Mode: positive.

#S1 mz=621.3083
top (above 50% of base peak): 223.0513 [C11H12O3P+]
high (20-50%): 57.0705 [C4H9+] 271.2049 [C19H27O+] 279.1136 335.1759 453.1216 [C21H27O7P2+] 509.1841 [C25H35O7P2+] 565.2465 621.3091 [C33H51O7P2+ (precursor)]
mid (5-20%): 83.0497 [C5H7O+] 141.0694 [C11H9+] 143.0853 [C11H11+] 147.0202 [C5H8O3P+] 147.1164 [C11H15+] 159.0802 [C11H11O+] 175.0151 [C6H8O4P+] 193.0410 205.0412 213.1632 [C16H21+] 215.1426 [C15H19O+] 241.0616 [C11H14O4P+] 243.1737 [C17H23O+] 244.9963 297.1240 [C15H22O4P+] 397.0595 433.1530
low (below 5%): 91.0544 [C7H7+] 121.1010 [C9H13+] 165.0305 [C5H10O4P+] 197.1320 [C15H17+] 211.0513 [C10H12O3P+] 239.0457 [C4H17O7P2+] 241.1947 321.0288 377.0911 [C15H23O7P2+]
Interpretation: Level 3: related to the [M+H]+ ion of Bis (2,4-di-tert-butylphenyl) pentaerythritol diphosphite, CC(C)(C)c1ccc(OP2OCC3(CO2)COP(Oc2ccc(C(C)(C)C)cc2C(C)(C)C)OC3)c(C(C)(C)C)c1, with +O (+15.9949 Da). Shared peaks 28, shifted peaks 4. Ion C33H51O7P2+, neutral C33H50O7P2. Likely change: an extra oxygen (hydroxylated or oxidized form). Treat the relationship as a lead only. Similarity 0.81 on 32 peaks. Observed at 3.5 min.

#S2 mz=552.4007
top (above 50% of base peak): 104.1072 [C5H14NO+] 184.0729 [C5H15NO4P+]
high (20-50%): 86.0968 [C5H12N+] 552.4016 [C28H59NO7P+ (precursor)]
mid (5-20%): 60.0814 [C3H10N+] 124.9998 [C2H6O4P+] 534.3909 [C28H57NO6P+ (loss of H2O)]
low (below 5%): 71.0734
Interpretation: Level 3: LPC 20:0 | C28H58NO7P | [M+H]+. Observed at 3.6 min.

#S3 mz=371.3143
top (above 50% of base peak): 101.0599 [C5H9O2+] 111.0442 [C6H7O2+] 129.0545 [C6H9O3+] 147.0648 [C6H11O4+]
high (20-50%): 71.0860 [C5H11+]
mid (5-20%): 55.0549 [C4H7+] 57.0705 [C4H9+ (*CCCC)] 83.0496 [C5H7O+] 259.1905 [C14H27O4+ (*OC(=O)CCCCC(=O)OCC(CC)CCCC)]
low (below 5%): 241.1794 [C14H25O3+ (*C(=O)CCCCC(=O)OCC(CC)CCCC)]
Interpretation: Level 2: Di(2-ethylhexyl) adipate | C22H42O4 | [M+H]+ | CCCCC(CC)COC(=O)CCCCC(=O)OCC(CC)CCCC. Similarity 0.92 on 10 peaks. Observed at 3.6 min.

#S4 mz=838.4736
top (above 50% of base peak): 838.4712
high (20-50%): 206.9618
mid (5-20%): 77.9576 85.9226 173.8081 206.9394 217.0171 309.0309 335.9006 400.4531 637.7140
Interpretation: No annotation. Observed at 3.7 min.

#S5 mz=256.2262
top (above 50% of base peak): 69.0704 [C5H9+] 81.0704 [C6H9+] 95.0859 [C7H11+] 97.1016 [C7H13+] 203.1785
high (20-50%): 55.0549 [C4H7+] 67.0550 [C5H7+] 83.0860 [C6H11+] 109.1012 [C8H13+] 111.1171 [C8H15+] 121.1014 [C9H13+] 123.1168 [C9H15+] 133.1012 [C10H13+] 147.1162 221.1900 [C15H25O+ (loss of H2O + NH3)] 256.2274 [C15H30NO2+ (precursor)]
mid (5-20%): 52.9872 57.0707 [C4H9+] 71.9824 79.0550 [C6H7+] 85.0649 [C5H9O+] 93.0706 [C7H9+] 105.0700 [C8H9+] 107.0854 [C8H11+] 119.0851 [C9H11+] 125.0964 [C8H13O+] 135.1167 [C10H15+] 137.1325 [C10H17+] 139.1114 [C9H15O+] 151.1107 161.1319 [C12H17+ (loss of C3H13NO2)] 165.1270
low (below 5%): 74.0901 78.0544 79.9236 111.0799 [C7H11O+]
Interpretation: The ion is C15H30NO2+. (p = 1.00). Observed at 3.7 min.

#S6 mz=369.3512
top (above 50% of base peak): 369.3519 [C27H45+ (precursor)]
high (20-50%): 81.0704 [C6H9+] 95.0857 [C7H11+] 109.1012 [C8H13+] 147.1168 [C11H15+] 161.1323 [C12H17+]
mid (5-20%): 67.0548 [C5H7+] 93.0704 [C7H9+] 97.1007 [C7H13+] 105.0702 [C8H9+] 121.1010 [C9H13+] 135.1167 [C10H15+] 149.1322 [C11H17+]
low (below 5%): 69.0705 [C5H9+] 100.0979 107.0853 [C8H11+] 123.1168 [C9H15+] 141.1874 243.2088 312.0313
Interpretation: The ion is C27H45+. (p = 1.00). Observed at 3.9 min.

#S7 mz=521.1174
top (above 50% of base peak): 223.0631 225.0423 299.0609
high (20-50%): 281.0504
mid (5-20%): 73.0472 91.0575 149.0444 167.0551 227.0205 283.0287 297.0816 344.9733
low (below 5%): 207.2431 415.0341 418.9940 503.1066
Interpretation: Not annotated. Observed at 4.2 min.

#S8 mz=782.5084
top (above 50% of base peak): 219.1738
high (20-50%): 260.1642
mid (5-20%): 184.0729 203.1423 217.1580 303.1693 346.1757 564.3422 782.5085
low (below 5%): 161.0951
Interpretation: Unknown. Observed at 4.3 min.

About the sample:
Species: Homo sapiens
MS platform: Q-Exactive HF
Project: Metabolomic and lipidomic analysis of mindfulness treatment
Keywords: Metabolomics, lipidomics, LC-MS, mindfulness meditation
Repository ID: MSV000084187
